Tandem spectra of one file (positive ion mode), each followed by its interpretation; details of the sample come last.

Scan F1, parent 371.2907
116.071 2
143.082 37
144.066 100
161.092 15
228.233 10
Likely formula C20H38N2O4 ([M+H]+, ion C20H39N2O4+). Estimated probability 1.00. Elutes at 6.8 min.
Possible structures for C20H38N2O4 [M+H]+ (probability): CCCCCCCCCCCCCC(=O)NC(CCC(N)=O)C(=O)OC (in silico) 23%; none of these 77%
Assigned peaks: 143.082 C6H11N2O2+; 144.066 C6H10NO3+; 161.092 C6H13N2O3+; 228.233 C14H30NO+ loss of C6H9NO3

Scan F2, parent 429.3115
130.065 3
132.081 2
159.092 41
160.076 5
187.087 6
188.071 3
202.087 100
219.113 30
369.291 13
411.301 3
Likely formula C26H40N2O3 ([M+H]+, ion C26H41N2O3+). Estimated probability 0.99. Elutes at 8.4 min.
Possible structures for C26H40N2O3 [M+H]+ (probability): CCCCCCCCCCCCCC(=O)NC(Cc1c[nH]c2ccccc12)C(=O)OC (in silico) 25%; none of these 75%
Assigned peaks: 159.092 C10H11N2+; 160.076 C10H10NO+; 187.087 C11H11N2O+; 202.087 C12H12NO2+; 219.113 C12H15N2O2+; 369.291 C24H37N2O+ loss of C2H4O2

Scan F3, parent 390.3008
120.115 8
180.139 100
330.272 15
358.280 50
Composition C24H40NO3+; not identified further. Estimated probability 0.95. Elutes at 9.1 min.
Assigned peaks: 180.139 C11H18NO+

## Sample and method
MS platform: LTQ Velos ETD
Preparation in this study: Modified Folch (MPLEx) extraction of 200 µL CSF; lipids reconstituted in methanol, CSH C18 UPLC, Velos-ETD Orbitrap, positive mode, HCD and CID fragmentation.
Run details: run type: pooled QC; method: lipidomics LC-MS/MS positive mode
Study: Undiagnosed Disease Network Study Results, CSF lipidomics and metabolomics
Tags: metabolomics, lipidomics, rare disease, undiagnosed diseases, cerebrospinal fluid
